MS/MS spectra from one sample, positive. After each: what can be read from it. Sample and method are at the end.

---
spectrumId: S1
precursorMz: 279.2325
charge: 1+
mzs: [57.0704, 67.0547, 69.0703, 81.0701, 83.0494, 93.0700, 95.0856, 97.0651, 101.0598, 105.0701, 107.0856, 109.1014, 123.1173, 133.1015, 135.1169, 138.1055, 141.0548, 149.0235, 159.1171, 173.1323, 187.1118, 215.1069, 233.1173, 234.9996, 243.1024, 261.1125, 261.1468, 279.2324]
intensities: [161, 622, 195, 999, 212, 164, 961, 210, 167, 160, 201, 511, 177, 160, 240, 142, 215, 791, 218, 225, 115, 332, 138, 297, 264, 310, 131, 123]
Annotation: Composition C18H31O2+; not identified further. It comes off at 198 s.
Peaks:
- 57.0704 C4H9+
- 67.0547 C5H7+
- 69.0703 C5H9+
- 81.0701 C6H9+
- 83.0494 C5H7O+
- 93.0700 C7H9+
- 95.0856 C7H11+
- 97.0651 C6H9O+
- 101.0598 C5H9O2+
- 105.0701 C8H9+
- 107.0856 C8H11+
- 109.1014 C8H13+
- 123.1173 C9H15+
- 133.1015 C10H13+
- 135.1169 C10H15+
- 279.2324 C18H31O2+ precursor

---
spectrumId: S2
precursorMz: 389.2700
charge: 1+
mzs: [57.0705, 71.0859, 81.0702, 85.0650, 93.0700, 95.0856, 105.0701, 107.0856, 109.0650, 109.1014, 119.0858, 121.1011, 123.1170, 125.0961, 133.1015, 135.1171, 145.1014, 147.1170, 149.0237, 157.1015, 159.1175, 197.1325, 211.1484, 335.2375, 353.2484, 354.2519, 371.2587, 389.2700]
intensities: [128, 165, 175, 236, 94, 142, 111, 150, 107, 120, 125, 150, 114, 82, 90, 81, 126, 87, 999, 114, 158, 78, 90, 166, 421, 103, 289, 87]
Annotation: Composition C24H37O4+; not identified further. It comes off at 214 s.
Peaks:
- 57.0705 C4H9+
- 71.0859 C5H11+
- 81.0702 C6H9+
- 85.0650 C5H9O+
- 93.0700 C7H9+
- 95.0856 C7H11+
- 105.0701 C8H9+
- 107.0856 C8H11+
- 109.0650 C7H9O+
- 109.1014 C8H13+
- 119.0858 C9H11+
- 121.1011 C9H13+
- 123.1170 C9H15+
- 125.0961 C8H13O+
- 133.1015 C10H13+
- 135.1171 C10H15+
- 145.1014 C11H13+
- 147.1170 C11H15+
- 149.0237 C8H5O3+
- 157.1015 C12H13+
- 159.1175 C12H15+
- 197.1325 C15H17+
- 211.1484 C16H19+
- 335.2375 C24H31O+
- 353.2484 C24H33O2+
- 371.2587 C24H35O3+
- 389.2700 C24H37O4+ precursor

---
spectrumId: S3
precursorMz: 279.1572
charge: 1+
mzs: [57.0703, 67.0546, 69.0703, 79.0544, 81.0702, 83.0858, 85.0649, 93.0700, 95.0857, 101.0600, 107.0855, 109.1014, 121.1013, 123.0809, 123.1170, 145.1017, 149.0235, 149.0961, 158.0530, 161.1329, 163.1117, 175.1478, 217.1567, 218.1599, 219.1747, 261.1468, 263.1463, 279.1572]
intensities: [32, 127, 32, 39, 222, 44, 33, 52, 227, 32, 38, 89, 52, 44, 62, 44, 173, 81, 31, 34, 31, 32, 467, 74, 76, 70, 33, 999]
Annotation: Likely formula C14H24O4 ([M+Na]+, ion C14H24NaO4+). It comes off at 208 s.
Peaks:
- 57.0703 C4H9+
- 67.0546 C5H7+
- 69.0703 C5H9+
- 79.0544 C6H7+
- 81.0702 C6H9+
- 83.0858 C6H11+
- 85.0649 C5H9O+
- 93.0700 C7H9+
- 95.0857 C7H11+
- 101.0600 C5H9O2+
- 107.0855 C8H11+
- 109.1014 C8H13+
- 121.1013 C9H13+
- 123.0809 C8H11O+
- 123.1170 C9H15+
- 145.1017 C11H13+
- 149.0961 C10H13O+
- 161.1329 C12H17+
- 163.1117 C11H15O+
- 175.1478 C13H19+
- 217.1567 C13H22NaO+
- 261.1468 C14H22NaO3+
- 279.1572 C14H24NaO4+ precursor

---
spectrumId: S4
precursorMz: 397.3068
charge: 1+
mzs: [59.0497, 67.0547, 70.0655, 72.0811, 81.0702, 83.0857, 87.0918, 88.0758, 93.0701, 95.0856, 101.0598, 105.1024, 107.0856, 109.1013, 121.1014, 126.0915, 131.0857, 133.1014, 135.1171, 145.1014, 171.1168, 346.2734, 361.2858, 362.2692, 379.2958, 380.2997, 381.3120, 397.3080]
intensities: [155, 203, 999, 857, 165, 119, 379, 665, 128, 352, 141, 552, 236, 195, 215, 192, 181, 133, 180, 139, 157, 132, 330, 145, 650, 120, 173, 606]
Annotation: Likely formula C22H40N2O4 ([M+H]+, ion C22H41N2O4+). It comes off at 203 s.
Peaks:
- 59.0497 C3H7O+
- 67.0547 C5H7+
- 70.0655 C4H8N+
- 72.0811 C4H10N+
- 81.0702 C6H9+
- 83.0857 C6H11+
- 87.0918 C4H11N2+
- 88.0758 C4H10NO+
- 93.0701 C7H9+
- 95.0856 C7H11+
- 101.0598 C5H9O2+
- 105.1024 C4H13N2O+
- 107.0856 C8H11+
- 109.1013 C8H13+
- 121.1014 C9H13+
- 126.0915 C7H12NO+
- 131.0857 C10H11+
- 133.1014 C10H13+
- 135.1171 C10H15+
- 145.1014 C11H13+
- 171.1168 C13H15+
- 361.2858 C22H37N2O2+
- 362.2692 C22H36NO3+
- 379.2958 C22H39N2O3+
- 397.3080 C22H41N2O4+ precursor

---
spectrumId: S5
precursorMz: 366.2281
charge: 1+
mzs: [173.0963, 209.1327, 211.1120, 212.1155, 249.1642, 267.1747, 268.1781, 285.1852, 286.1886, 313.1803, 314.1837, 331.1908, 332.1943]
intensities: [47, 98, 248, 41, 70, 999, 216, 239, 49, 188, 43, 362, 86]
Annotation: Likely formula C20H28O5 ([M+NH4]+, ion C20H32NO5+). Likely class: Prenol lipids. It comes off at 196 s.
Peaks:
- 173.0963 C12H13O+
- 249.1642 C19H21+
- 267.1747 C19H23O+
- 285.1852 C19H25O2+
- 313.1803 C20H25O3+
- 331.1908 C20H27O4+

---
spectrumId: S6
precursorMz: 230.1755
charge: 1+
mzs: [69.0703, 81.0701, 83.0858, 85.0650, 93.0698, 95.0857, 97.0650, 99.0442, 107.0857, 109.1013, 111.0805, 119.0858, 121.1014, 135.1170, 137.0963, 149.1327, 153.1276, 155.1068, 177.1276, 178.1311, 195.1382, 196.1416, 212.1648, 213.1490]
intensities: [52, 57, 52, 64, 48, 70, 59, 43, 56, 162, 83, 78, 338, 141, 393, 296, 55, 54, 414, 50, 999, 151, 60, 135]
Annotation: Composition C12H24NO3+; not identified further. It comes off at 207 s.
Peaks:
- 69.0703 C5H9+
- 81.0701 C6H9+
- 83.0858 C6H11+
- 85.0650 C5H9O+
- 93.0698 C7H9+
- 95.0857 C7H11+
- 97.0650 C6H9O+
- 99.0442 C5H7O2+
- 107.0857 C8H11+
- 109.1013 C8H13+
- 111.0805 C7H11O+
- 119.0858 C9H11+
- 121.1014 C9H13+
- 135.1170 C10H15+
- 137.0963 C9H13O+
- 149.1327 C11H17+
- 153.1276 C10H17O+
- 155.1068 C9H15O2+
- 177.1276 C12H17O+
- 195.1382 C12H19O2+
- 212.1648 C12H22NO2+
- 213.1490 C12H21O3+

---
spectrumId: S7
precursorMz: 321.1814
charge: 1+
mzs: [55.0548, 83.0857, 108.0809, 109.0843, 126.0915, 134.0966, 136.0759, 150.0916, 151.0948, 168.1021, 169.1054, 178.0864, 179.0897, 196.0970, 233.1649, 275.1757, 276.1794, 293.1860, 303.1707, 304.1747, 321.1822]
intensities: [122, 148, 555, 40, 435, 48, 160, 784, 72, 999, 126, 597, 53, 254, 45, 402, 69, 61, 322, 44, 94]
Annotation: Composition C17H25N2O4+; not identified further. It comes off at 190 s.
Peaks:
- 55.0548 C4H7+
- 83.0857 C6H11+
- 108.0809 C7H10N+
- 126.0915 C7H12NO+
- 134.0966 C9H12N+
- 136.0759 C8H10NO+
- 150.0916 C9H12NO+
- 168.1021 C9H14NO2+
- 178.0864 C10H12NO2+
- 196.0970 C10H14NO3+
- 233.1649 C14H21N2O+
- 275.1757 C16H23N2O2+
- 293.1860 C16H25N2O3+
- 303.1707 C17H23N2O3+
- 321.1822 C17H25N2O4+ precursor

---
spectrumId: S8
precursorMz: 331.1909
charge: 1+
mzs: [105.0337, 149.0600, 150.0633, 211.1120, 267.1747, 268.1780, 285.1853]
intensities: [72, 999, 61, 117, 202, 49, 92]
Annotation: Composition C20H27O4+; not identified further. Co-elutes with S5, which gives this ion as a fragment: possibly formed in the source. It comes off at 198 s.
Peaks:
- 105.0337 C7H5O+
- 149.0600 C9H9O2+
- 211.1120 C15H15O+
- 267.1747 C19H23O+
- 285.1853 C19H25O2+

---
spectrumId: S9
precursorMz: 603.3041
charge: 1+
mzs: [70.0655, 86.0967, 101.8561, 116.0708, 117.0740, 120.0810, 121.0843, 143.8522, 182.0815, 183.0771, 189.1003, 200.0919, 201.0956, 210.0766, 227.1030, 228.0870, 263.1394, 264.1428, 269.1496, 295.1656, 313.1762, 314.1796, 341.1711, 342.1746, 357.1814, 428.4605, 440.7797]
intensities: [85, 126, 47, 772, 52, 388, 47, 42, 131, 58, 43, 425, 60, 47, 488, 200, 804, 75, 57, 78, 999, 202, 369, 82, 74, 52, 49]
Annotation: Likely formula C30H42N4O9 ([M+H]+, ion C30H43N4O9+). It comes off at 208 s.
Peaks:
- 70.0655 C4H8N+
- 86.0967 C5H12N+
- 116.0708 C5H10NO2+
- 120.0810 C8H10N+
- 182.0815 C9H12NO3+
- 183.0771 C8H11N2O3+
- 200.0919 C9H14NO4+
- 210.0766 C10H12NO4+
- 227.1030 C10H15N2O4+
- 228.0870 C10H14NO5+
- 263.1394 C14H19N2O3+
- 269.1496 C13H21N2O4+
- 295.1656 C15H23N2O4+
- 313.1762 C15H25N2O5+
- 341.1711 C16H25N2O6+
- 357.1814 C20H25N2O4+

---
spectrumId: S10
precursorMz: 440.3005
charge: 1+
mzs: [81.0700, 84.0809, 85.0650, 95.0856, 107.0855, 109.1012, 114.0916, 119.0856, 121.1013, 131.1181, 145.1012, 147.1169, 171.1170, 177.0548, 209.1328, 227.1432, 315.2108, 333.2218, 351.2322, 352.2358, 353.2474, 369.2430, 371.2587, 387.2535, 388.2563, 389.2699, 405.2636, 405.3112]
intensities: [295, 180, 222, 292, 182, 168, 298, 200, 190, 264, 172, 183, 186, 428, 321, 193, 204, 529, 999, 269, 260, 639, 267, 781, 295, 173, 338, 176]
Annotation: Composition C24H42NO6+; not identified further. It comes off at 205 s.
Peaks:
- 81.0700 C6H9+
- 85.0650 C5H9O+
- 95.0856 C7H11+
- 107.0855 C8H11+
- 109.1012 C8H13+
- 119.0856 C9H11+
- 121.1013 C9H13+
- 145.1012 C11H13+
- 147.1169 C11H15+
- 171.1170 C13H15+
- 177.0548 C10H9O3+
- 209.1328 C16H17+
- 227.1432 C16H19O+
- 351.2322 C24H31O2+
- 369.2430 C24H33O3+
- 387.2535 C24H35O4+
- 405.2636 C24H37O5+

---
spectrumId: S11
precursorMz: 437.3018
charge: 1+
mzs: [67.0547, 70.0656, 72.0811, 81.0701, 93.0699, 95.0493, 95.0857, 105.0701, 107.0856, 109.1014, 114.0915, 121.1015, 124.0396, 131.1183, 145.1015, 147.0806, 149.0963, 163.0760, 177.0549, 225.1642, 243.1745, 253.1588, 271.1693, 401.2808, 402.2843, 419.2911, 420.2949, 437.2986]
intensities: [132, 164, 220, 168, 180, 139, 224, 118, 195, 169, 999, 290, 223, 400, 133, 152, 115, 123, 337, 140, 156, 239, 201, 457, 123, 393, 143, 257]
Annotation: Best ion formula, uncertain: C24H41N2O5+. This ion alone may not settle the call. It comes off at 200 s.
Peaks:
- 67.0547 C5H7+
- 70.0656 C4H8N+
- 72.0811 C4H10N+
- 81.0701 C6H9+
- 93.0699 C7H9+
- 95.0493 C6H7O+
- 95.0857 C7H11+
- 105.0701 C8H9+
- 107.0856 C8H11+
- 109.1014 C8H13+
- 114.0915 C6H12NO+
- 121.1015 C9H13+
- 124.0396 C6H6NO2+
- 131.1183 C6H15N2O+
- 145.1015 C11H13+
- 147.0806 C10H11O+
- 149.0963 C10H13O+
- 163.0760 C10H11O2+
- 177.0549 C10H9O3+
- 225.1642 C17H21+
- 243.1745 C17H23O+
- 401.2808 C24H37N2O3+
- 419.2911 C24H39N2O4+
- 437.2986 C24H41N2O5+ precursor

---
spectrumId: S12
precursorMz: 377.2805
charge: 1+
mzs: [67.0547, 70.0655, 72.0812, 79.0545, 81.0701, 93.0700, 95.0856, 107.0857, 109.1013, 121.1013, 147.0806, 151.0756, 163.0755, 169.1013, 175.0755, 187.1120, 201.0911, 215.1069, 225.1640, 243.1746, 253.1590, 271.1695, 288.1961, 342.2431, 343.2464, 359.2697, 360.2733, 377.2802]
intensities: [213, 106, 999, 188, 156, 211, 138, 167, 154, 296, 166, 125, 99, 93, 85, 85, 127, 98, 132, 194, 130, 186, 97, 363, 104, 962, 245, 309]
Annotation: Composition C22H37N2O3+; not identified further. It comes off at 214 s.
Peaks:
- 67.0547 C5H7+
- 70.0655 C4H8N+
- 72.0812 C4H10N+
- 79.0545 C6H7+
- 81.0701 C6H9+
- 93.0700 C7H9+
- 95.0856 C7H11+
- 107.0857 C8H11+
- 109.1013 C8H13+
- 121.1013 C9H13+
- 147.0806 C10H11O+
- 151.0756 C9H11O2+
- 163.0755 C10H11O2+
- 169.1013 C13H13+
- 175.0755 C11H11O2+
- 187.1120 C13H15O+
- 201.0911 C13H13O2+
- 243.1746 C17H23O+
- 288.1961 C18H26NO2+
- 342.2431 C22H32NO2+
- 359.2697 C22H35N2O2+
- 377.2802 C22H37N2O3+ precursor

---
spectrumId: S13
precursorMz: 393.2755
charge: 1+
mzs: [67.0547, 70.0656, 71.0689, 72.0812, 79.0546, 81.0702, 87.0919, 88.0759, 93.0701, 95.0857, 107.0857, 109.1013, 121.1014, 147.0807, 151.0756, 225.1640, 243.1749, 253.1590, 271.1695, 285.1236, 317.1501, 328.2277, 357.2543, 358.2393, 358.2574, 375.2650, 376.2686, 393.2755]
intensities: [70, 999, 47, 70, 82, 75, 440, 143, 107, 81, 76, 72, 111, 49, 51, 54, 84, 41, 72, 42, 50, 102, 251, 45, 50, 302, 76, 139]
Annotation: Likely formula C22H36N2O4 ([M+H]+, ion C22H37N2O4+). It comes off at 211 s.
Peaks:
- 67.0547 C5H7+
- 70.0656 C4H8N+
- 72.0812 C4H10N+
- 79.0546 C6H7+
- 81.0702 C6H9+
- 87.0919 C4H11N2+
- 88.0759 C4H10NO+
- 93.0701 C7H9+
- 95.0857 C7H11+
- 107.0857 C8H11+
- 109.1013 C8H13+
- 121.1014 C9H13+
- 147.0807 C10H11O+
- 151.0756 C9H11O2+
- 243.1749 C17H23O+
- 328.2277 C21H30NO2+
- 357.2543 C22H33N2O2+
- 358.2393 C22H32NO3+
- 375.2650 C22H35N2O3+
- 393.2755 C22H37N2O4+ precursor

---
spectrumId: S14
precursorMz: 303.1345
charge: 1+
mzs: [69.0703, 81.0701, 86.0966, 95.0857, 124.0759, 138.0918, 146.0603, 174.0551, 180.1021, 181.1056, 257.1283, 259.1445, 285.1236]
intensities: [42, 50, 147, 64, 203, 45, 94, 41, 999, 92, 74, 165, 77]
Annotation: Composition C16H19N2O4+; not identified further. It comes off at 188 s.
Peaks:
- 69.0703 C5H9+
- 81.0701 C6H9+
- 86.0966 C5H12N+
- 95.0857 C7H11+
- 124.0759 C7H10NO+
- 138.0918 C8H12NO+
- 146.0603 C9H8NO+
- 174.0551 C10H8NO2+
- 180.1021 C10H14NO2+
- 257.1283 C15H17N2O2+
- 259.1445 C15H19N2O2+
- 285.1236 C16H17N2O3+

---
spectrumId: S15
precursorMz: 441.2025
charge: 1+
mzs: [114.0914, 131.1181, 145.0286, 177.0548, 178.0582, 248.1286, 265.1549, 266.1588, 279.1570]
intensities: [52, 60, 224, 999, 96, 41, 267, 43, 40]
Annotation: [M+H]+ of C24H28N2O6. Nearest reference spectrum Diferuloyl putrescine, COc1cc(C=CC(=O)NCCCCNC(=O)C=Cc2ccc(O)c(OC)c2)ccc1O; the fit is partial, so an isomer is as likely. It comes off at 190 s.
Peaks:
- 145.0286 C9H5O2+
- 177.0548 C10H9O3+
- 248.1286 C14H18NO3+
- 265.1549 C14H21N2O3+

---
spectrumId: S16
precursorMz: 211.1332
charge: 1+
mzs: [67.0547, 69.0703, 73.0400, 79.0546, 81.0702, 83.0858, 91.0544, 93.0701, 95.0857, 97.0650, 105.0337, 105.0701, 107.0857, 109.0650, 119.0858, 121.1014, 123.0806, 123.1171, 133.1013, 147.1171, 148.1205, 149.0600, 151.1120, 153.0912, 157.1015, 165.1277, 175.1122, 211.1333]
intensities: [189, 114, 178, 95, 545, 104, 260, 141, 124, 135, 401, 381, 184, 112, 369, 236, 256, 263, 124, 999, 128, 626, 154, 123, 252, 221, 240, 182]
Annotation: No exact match. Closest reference: FA 12:2;O2 ([M+H]+ 229.1434), shifted by -18.0106 (-H2O). (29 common, 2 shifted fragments) That gives C12H19O3+. The scaffold is a hypothesis. It comes off at 211 s.
Peaks:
- 67.0547 C5H7+
- 69.0703 C5H9+
- 79.0546 C6H7+
- 81.0702 C6H9+
- 83.0858 C6H11+
- 91.0544 C7H7+
- 93.0701 C7H9+
- 95.0857 C7H11+
- 97.0650 C6H9O+
- 105.0701 C8H9+
- 107.0857 C8H11+
- 109.0650 C7H9O+
- 119.0858 C9H11+
- 121.1014 C9H13+
- 123.0806 C8H11O+
- 123.1171 C9H15+
- 133.1013 C10H13+
- 147.1171 C11H15+
- 157.1015 C12H13+
- 165.1277 C11H17O+
- 175.1122 C12H15O+
- 211.1333 C12H19O3+ precursor

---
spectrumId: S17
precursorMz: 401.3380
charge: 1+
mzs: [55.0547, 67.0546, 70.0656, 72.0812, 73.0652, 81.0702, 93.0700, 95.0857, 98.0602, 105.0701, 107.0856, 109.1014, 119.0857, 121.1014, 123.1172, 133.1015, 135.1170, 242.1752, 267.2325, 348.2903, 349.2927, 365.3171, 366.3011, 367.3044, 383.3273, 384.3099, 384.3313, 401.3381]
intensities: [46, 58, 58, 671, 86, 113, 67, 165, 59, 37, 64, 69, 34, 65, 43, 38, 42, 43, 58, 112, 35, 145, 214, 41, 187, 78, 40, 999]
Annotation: Likely formula C22H44N2O4 ([M+H]+, ion C22H45N2O4+). It comes off at 212 s.
Peaks:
- 55.0547 C4H7+
- 67.0546 C5H7+
- 70.0656 C4H8N+
- 72.0812 C4H10N+
- 73.0652 C4H9O+
- 81.0702 C6H9+
- 93.0700 C7H9+
- 95.0857 C7H11+
- 98.0602 C5H8NO+
- 105.0701 C8H9+
- 107.0856 C8H11+
- 109.1014 C8H13+
- 119.0857 C9H11+
- 121.1014 C9H13+
- 123.1172 C9H15+
- 133.1015 C10H13+
- 135.1170 C10H15+
- 242.1752 C13H24NO3+
- 267.2325 C17H31O2+
- 348.2903 C22H38NO2+
- 365.3171 C22H41N2O2+
- 366.3011 C22H40NO3+
- 383.3273 C22H43N2O3+
- 401.3381 C22H45N2O4+ precursor

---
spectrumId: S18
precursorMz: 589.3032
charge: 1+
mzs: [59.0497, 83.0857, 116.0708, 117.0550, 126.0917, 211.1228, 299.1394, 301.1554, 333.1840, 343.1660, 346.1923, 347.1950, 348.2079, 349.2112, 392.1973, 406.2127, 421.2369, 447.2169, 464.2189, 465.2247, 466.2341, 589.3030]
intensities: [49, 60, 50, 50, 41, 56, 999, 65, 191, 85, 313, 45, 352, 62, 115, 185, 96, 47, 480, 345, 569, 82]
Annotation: Likely formula C33H40N4O6 ([M+H]+, ion C33H41N4O6+). Likely class: Tetrapyrroles and derivatives. It comes off at 217 s.
Peaks:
- 59.0497 C3H7O+
- 83.0857 C6H11+
- 116.0708 C5H10NO2+
- 117.0550 C5H9O3+
- 126.0917 C7H12NO+
- 211.1228 C14H15N2+
- 299.1394 C17H19N2O3+
- 301.1554 C17H21N2O3+
- 333.1840 C21H23N3O+•
- 343.1660 C19H23N2O4+
- 346.1923 C22H24N3O+
- 348.2079 C22H26N3O+
- 392.1973 C23H26N3O3+
- 406.2127 C24H28N3O3+
- 447.2169 C28H31O5+
- 464.2189 C26H30N3O5+
- 466.2341 C26H32N3O5+
- 589.3030 C33H41N4O6+ precursor

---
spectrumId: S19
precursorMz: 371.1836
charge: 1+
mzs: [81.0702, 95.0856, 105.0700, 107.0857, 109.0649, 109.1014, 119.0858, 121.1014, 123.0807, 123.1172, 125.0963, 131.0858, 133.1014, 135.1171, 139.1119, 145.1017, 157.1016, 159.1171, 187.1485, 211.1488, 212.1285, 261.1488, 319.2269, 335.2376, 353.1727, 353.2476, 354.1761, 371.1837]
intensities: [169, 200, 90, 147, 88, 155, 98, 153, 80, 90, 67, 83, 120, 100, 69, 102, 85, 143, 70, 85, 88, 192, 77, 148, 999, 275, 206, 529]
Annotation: Likely formula C20H28O5 ([M+Na]+, ion C20H28NaO5+). It comes off at 204 s.
Peaks:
- 81.0702 C6H9+
- 95.0856 C7H11+
- 105.0700 C8H9+
- 107.0857 C8H11+
- 109.0649 C7H9O+
- 109.1014 C8H13+
- 119.0858 C9H11+
- 121.1014 C9H13+
- 123.0807 C8H11O+
- 123.1172 C9H15+
- 125.0963 C8H13O+
- 131.0858 C10H11+
- 133.1014 C10H13+
- 135.1171 C10H15+
- 139.1119 C9H15O+
- 145.1017 C11H13+
- 157.1016 C12H13+
- 159.1171 C12H15+
- 187.1485 C14H19+
- 211.1488 C16H19+
- 261.1488 C16H21O3+
- 353.1727 C20H26NaO4+
- 371.1837 C20H28NaO5+ precursor

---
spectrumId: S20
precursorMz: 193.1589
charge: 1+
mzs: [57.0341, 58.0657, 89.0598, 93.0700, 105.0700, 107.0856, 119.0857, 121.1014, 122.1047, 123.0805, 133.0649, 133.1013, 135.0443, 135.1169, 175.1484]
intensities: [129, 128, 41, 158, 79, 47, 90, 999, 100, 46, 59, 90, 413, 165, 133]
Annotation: Composition C13H21O+; not identified further. It comes off at 190 s.
Peaks:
- 57.0341 C3H5O+
- 93.0700 C7H9+
- 105.0700 C8H9+
- 107.0856 C8H11+
- 119.0857 C9H11+
- 121.1014 C9H13+
- 123.0805 C8H11O+
- 133.1013 C10H13+
- 135.1169 C10H15+
- 175.1484 C13H19+
Candidates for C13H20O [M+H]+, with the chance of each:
- 1-(2,4-dimethylcyclohex-3-en-1-yl)pent-1-en-3-one, CCC(=O)C=CC1CCC(C)=CC1C, p=0.25
- 1-(2,6,6-trimethylcyclohexa-1,3-dien-1-yl)butan-2-one, CCC(=O)CC1=C(C)C=CCC1(C)C, p=0.06
- not listed, p=0.69

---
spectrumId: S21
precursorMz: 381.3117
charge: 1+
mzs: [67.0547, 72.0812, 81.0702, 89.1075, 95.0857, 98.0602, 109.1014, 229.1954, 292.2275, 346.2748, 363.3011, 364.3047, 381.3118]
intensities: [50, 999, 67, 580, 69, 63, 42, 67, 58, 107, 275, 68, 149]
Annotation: Composition C22H41N2O3+; not identified further. It comes off at 209 s.
Peaks:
- 67.0547 C5H7+
- 72.0812 C4H10N+
- 81.0702 C6H9+
- 89.1075 C4H13N2+
- 95.0857 C7H11+
- 98.0602 C5H8NO+
- 109.1014 C8H13+
- 292.2275 C18H30NO2+
- 346.2748 C22H36NO2+
- 363.3011 C22H39N2O2+
- 381.3118 C22H41N2O3+ precursor

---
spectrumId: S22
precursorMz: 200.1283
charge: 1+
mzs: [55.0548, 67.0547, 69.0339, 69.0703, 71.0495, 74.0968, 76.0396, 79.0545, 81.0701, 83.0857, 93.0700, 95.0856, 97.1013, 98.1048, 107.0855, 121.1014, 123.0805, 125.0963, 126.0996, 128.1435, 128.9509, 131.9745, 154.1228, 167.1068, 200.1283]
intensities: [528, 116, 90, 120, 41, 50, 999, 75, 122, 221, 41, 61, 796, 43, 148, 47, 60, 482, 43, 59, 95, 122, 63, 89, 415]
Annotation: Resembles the [M+H-H2O]+ spectrum of 3-hydroxylauroyl glycine (CCCCCCCCCC(O)CC(=O)NCC(=O)O, m/z 256.1907); the precursor differs by -C4H8. (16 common, 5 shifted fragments) That gives C10H18NO3+. The formula is firmer than the structure. It comes off at 186 s.
Peaks:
- 55.0548 C4H7+
- 67.0547 C5H7+
- 69.0339 C4H5O+
- 69.0703 C5H9+
- 71.0495 C4H7O+
- 76.0396 C2H6NO2+
- 79.0545 C6H7+
- 81.0701 C6H9+
- 83.0857 C6H11+
- 93.0700 C7H9+
- 95.0856 C7H11+
- 97.1013 C7H13+
- 107.0855 C8H11+
- 121.1014 C9H13+
- 125.0963 C8H13O+
- 154.1228 C9H16NO+
- 200.1283 C10H18NO3+ precursor

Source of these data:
Sample origin: Mus musculus
Mass spectrometer: Q Exactive
Study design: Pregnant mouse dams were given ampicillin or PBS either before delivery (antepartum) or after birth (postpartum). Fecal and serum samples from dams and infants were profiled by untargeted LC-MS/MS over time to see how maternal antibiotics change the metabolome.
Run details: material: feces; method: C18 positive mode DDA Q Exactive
Study: Maternal Infant Mouse Antibiotics
